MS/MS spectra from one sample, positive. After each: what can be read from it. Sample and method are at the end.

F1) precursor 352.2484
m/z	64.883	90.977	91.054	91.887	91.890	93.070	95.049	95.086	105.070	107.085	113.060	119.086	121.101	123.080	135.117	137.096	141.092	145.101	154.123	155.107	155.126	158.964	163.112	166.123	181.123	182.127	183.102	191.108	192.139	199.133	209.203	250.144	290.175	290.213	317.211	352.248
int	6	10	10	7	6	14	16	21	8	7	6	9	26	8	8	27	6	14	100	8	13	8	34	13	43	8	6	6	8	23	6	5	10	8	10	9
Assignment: Composition C20H34NO4+; not identified further. Estimated probability 0.98. Elutes at 4.0 min.
Peak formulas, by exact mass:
352.248 C20H34NO4+ precursor
317.211 C20H29O3+ (loss of H2O + NH3)
290.213 C18H28NO2+ (loss of C2H6O2)
290.175 C17H24NO3+ (loss of C3H10O)
250.144 C14H20NO3+
199.133 C11H19O3+
192.139 C12H18NO+
183.102 C10H15O3+
181.123 C11H17O2+
166.123 C10H16NO+
163.112 C11H15O+
155.107 C9H15O2+
154.123 C9H16NO+
145.101 C11H13+
141.092 C8H13O2+
137.096 C9H13O+
135.117 C10H15+
123.080 C8H11O+
121.101 C9H13+
119.086 C9H11+
113.060 C6H9O2+
107.085 C8H11+
105.070 C8H9+
95.086 C7H11+
95.049 C6H7O+
93.070 C7H9+
91.054 C7H7+

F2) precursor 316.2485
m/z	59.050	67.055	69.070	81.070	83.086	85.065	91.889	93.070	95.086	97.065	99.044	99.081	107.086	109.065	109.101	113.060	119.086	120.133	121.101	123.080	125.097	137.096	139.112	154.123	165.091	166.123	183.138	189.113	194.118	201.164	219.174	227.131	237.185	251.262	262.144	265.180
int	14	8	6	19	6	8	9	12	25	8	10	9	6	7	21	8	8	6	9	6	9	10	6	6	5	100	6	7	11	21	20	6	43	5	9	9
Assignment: Composition C17H34NO4+; not identified further. Estimated probability 0.92. Elutes at 4.1 min.
Peak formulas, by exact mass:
237.185 C15H25O2+ (loss of C2H9NO2)
219.174 C15H23O+ (loss of C2H11NO3)
201.164 C15H21+
189.113 C9H17O4+
183.138 C11H19O2+
166.123 C10H16NO+
165.091 C10H13O2+
154.123 C9H16NO+
139.112 C9H15O+
137.096 C9H13O+
125.097 C8H13O+
123.080 C8H11O+
121.101 C9H13+
119.086 C9H11+
113.060 C6H9O2+
109.101 C8H13+
109.065 C7H9O+
107.086 C8H11+
99.081 C6H11O+
99.044 C5H7O2+
97.065 C6H9O+
95.086 C7H11+
93.070 C7H9+
85.065 C5H9O+
83.086 C6H11+
81.070 C6H9+
69.070 C5H9+
67.055 C5H7+
59.050 C3H7O+

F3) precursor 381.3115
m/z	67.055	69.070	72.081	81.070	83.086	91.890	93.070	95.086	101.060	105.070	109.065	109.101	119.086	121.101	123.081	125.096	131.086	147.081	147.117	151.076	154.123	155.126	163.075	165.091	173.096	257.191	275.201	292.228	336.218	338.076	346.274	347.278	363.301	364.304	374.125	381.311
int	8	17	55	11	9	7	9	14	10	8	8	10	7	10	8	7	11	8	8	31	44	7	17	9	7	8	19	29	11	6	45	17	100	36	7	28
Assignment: Ion C22H41N2O3+, likely [M+H]+ of C22H40N2O3; structure open. Estimated probability 0.89. Elutes at 4.1 min.
Peak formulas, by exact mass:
381.311 C22H41N2O3+ precursor
363.301 C22H39N2O2+ (loss of H2O)
346.274 C22H36NO2+ (loss of H2O + NH3)
292.228 C18H30NO2+ (loss of C4H11NO)
173.096 C12H13O+
165.091 C10H13O2+
163.075 C10H11O2+
154.123 C9H16NO+
151.076 C9H11O2+
147.117 C11H15+
147.081 C10H11O+
131.086 C10H11+
125.096 C8H13O+
123.081 C8H11O+
121.101 C9H13+
119.086 C9H11+
109.101 C8H13+
109.065 C7H9O+
105.070 C8H9+
101.060 C5H9O2+
95.086 C7H11+
93.070 C7H9+
83.086 C6H11+
81.070 C6H9+
72.081 C4H10N+
69.070 C5H9+
67.055 C5H7+

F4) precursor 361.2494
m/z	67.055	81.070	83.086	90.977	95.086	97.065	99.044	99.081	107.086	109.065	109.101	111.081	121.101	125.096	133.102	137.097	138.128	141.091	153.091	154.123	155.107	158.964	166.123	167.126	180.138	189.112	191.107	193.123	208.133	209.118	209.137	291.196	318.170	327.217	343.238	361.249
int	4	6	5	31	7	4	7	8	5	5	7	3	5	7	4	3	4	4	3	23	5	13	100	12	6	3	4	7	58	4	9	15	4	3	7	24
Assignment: Ion C21H33N2O3+, likely [M+H]+ of C21H32N2O3; structure open. Estimated probability 0.93. Elutes at 4.1 min.
Peak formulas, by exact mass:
361.249 C21H33N2O3+ precursor
343.238 C21H31N2O2+ (loss of H2O)
291.196 C18H27O3+ (loss of C3H6N2)
209.118 C12H17O3+
208.133 C12H18NO2+
193.123 C12H17O2+
191.107 C12H15O2+
180.138 C11H18NO+
166.123 C10H16NO+
155.107 C9H15O2+
154.123 C9H16NO+
133.102 C10H13+
125.096 C8H13O+
121.101 C9H13+
109.101 C8H13+
109.065 C7H9O+
107.086 C8H11+
99.081 C6H11O+
99.044 C5H7O2+
95.086 C7H11+
83.086 C6H11+
81.070 C6H9+

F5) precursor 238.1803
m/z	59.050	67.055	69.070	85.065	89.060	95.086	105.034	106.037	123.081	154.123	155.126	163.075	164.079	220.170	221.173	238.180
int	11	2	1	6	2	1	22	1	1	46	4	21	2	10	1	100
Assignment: Composition C14H24NO2+; not identified further. Estimated probability 0.94. Elutes at 4.1 min.
Peak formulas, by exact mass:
238.180 C14H24NO2+ precursor
220.170 C14H22NO+ (loss of H2O)
154.123 C9H16NO+ (loss of C5H8O)
105.034 C7H5O+
85.065 C5H9O+
59.050 C3H7O+

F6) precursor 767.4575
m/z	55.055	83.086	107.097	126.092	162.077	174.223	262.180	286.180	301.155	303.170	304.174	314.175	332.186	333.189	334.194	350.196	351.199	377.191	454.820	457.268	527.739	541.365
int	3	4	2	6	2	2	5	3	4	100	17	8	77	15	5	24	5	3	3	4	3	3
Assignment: No confident match or formula. Elutes at 4.2 min.

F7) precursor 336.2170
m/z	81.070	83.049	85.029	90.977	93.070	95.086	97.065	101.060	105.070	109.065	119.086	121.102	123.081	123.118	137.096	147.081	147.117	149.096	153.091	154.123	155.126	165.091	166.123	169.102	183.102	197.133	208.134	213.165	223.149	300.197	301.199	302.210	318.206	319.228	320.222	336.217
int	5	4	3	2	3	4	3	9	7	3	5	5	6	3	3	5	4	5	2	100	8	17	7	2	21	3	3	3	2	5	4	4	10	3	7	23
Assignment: Ion C19H30NO4+, likely [M+H]+ of C19H29NO4; structure open. Estimated probability 0.78. Elutes at 4.2 min.
Peak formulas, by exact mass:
336.217 C19H30NO4+ precursor
318.206 C19H28NO3+ (loss of H2O)
300.197 C19H26NO2+ (loss of 2 H2O)
183.102 C10H15O3+
166.123 C10H16NO+
165.091 C10H13O2+
154.123 C9H16NO+
149.096 C10H13O+
147.081 C10H11O+
123.081 C8H11O+
121.102 C9H13+
119.086 C9H11+
105.070 C8H9+
101.060 C5H9O2+
95.086 C7H11+
83.049 C5H7O+
81.070 C6H9+

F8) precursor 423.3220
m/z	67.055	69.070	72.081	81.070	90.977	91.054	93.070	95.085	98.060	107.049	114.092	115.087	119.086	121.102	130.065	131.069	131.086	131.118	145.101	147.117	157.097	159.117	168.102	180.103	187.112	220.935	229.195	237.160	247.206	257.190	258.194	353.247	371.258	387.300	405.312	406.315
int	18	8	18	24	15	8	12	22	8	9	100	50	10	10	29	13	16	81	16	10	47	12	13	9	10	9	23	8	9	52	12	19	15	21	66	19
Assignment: Ion C24H43N2O4+, likely [M+H]+ of C24H42N2O4; structure open. Estimated probability 0.87. Elutes at 4.2 min.
Peak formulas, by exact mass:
405.312 C24H41N2O3+ (loss of H2O)
387.300 C24H39N2O2+ (loss of 2 H2O)
247.206 C17H27O+
237.160 C13H21N2O2+
229.195 C17H25+
187.112 C13H15O+
180.103 C10H14NO2+
168.102 C9H14NO2+
159.117 C12H15+
157.097 C7H13N2O2+
147.117 C11H15+
145.101 C11H13+
131.118 C6H15N2O+
131.086 C10H11+
130.065 C9H8N+
121.102 C9H13+
119.086 C9H11+
115.087 C5H11N2O+
114.092 C6H12NO+
107.049 C7H7O+
98.060 C5H8NO+
95.085 C7H11+
93.070 C7H9+
91.054 C7H7+
81.070 C6H9+
72.081 C4H10N+
69.070 C5H9+
67.055 C5H7+

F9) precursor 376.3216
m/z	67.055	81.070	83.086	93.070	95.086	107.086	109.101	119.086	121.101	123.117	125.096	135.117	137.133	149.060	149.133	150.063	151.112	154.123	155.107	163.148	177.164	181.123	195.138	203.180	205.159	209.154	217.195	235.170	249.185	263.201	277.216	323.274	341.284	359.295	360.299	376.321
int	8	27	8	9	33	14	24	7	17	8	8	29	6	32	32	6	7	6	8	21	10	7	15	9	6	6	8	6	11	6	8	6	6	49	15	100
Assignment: Ion C24H42NO2+, likely [M+H]+ of C24H41NO2; structure open. Class: Steroids and steroid derivatives. Estimated probability 0.86. Elutes at 4.2 min.
Peak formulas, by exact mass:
376.321 C24H42NO2+ precursor
359.295 C24H39O2+ (loss of NH3)
341.284 C24H37O+ (loss of H2O + NH3)
323.274 C24H35+ (loss of 2 H2O + NH3)
277.216 C18H29O2+ (loss of C6H13N)
263.201 C17H27O2+
249.185 C16H25O2+
235.170 C15H23O2+
217.195 C16H25+
209.154 C13H21O2+
205.159 C14H21O+
203.180 C15H23+
195.138 C12H19O2+
181.123 C11H17O2+
177.164 C13H21+
163.148 C12H19+
155.107 C9H15O2+
154.123 C9H16NO+
151.112 C10H15O+
149.133 C11H17+
149.060 C9H9O2+
137.133 C10H17+
135.117 C10H15+
125.096 C8H13O+
123.117 C9H15+
121.101 C9H13+
119.086 C9H11+
109.101 C8H13+
107.086 C8H11+
95.086 C7H11+
93.070 C7H9+
83.086 C6H11+
81.070 C6H9+
67.055 C5H7+
Ranked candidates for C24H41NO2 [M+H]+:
CC(CCC(=O)O)C1CCC2C3CCC4CC(N)CCC4(C)C3CCC12C (in silico) (0.11)
CC(CCC(=O)O)C1C(N)CC2C3CCC4CCCCC4(C)C3CCC21C (0.04)
CC(C(N)CC(=O)O)C1CCC2C3CCC4CCCCC4(C)C3CCC12C (0.03)
CC(CCC(=O)ON)C1CCC2C3CCC4CCCCC4(C)C3CCC12C (0.03)
none of these (0.79)

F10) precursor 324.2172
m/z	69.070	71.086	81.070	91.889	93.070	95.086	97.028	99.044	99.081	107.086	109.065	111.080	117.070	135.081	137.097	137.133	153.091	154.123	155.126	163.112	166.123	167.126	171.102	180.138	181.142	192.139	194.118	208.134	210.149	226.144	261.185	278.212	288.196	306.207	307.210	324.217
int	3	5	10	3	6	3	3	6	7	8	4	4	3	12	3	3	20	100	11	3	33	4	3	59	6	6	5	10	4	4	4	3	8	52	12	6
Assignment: Composition C18H30NO4+; not identified further. Estimated probability 1.00. Elutes at 4.3 min.
Peak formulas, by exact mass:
324.217 C18H30NO4+ precursor
306.207 C18H28NO3+ (loss of H2O)
288.196 C18H26NO2+ (loss of 2 H2O)
226.144 C12H20NO3+ (loss of C6H10O)
210.149 C12H20NO2+
208.134 C12H18NO2+
194.118 C11H16NO2+
192.139 C12H18NO+
180.138 C11H18NO+
166.123 C10H16NO+
154.123 C9H16NO+
153.091 C9H13O2+
135.081 C9H11O+
111.080 C7H11O+
109.065 C7H9O+
107.086 C8H11+
99.081 C6H11O+
99.044 C5H7O2+
93.070 C7H9+
81.070 C6H9+
71.086 C5H11+

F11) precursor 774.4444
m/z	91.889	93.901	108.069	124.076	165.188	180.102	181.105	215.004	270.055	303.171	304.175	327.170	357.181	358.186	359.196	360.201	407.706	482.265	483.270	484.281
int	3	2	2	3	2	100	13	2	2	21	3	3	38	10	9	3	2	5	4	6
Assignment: Unknown. Elutes at 4.3 min.

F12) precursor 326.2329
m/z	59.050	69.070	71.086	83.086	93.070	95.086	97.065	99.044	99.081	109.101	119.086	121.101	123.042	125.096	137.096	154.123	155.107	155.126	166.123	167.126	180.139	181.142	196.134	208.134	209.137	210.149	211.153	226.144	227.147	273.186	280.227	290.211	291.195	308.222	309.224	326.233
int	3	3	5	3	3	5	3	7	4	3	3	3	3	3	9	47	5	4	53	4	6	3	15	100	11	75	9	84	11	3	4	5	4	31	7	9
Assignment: Ion C18H32NO4+, likely [M+H]+ of C18H31NO4; structure open. Estimated probability 0.86. Elutes at 4.3 min.
Peak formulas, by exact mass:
326.233 C18H32NO4+ precursor
308.222 C18H30NO3+ (loss of H2O)
290.211 C18H28NO2+ (loss of 2 H2O)
280.227 C17H30NO2+ (loss of CH2O2)
226.144 C12H20NO3+
210.149 C12H20NO2+
208.134 C12H18NO2+
196.134 C11H18NO2+
180.139 C11H18NO+
166.123 C10H16NO+
155.107 C9H15O2+
154.123 C9H16NO+
137.096 C9H13O+
99.081 C6H11O+
99.044 C5H7O2+
95.086 C7H11+
71.086 C5H11+
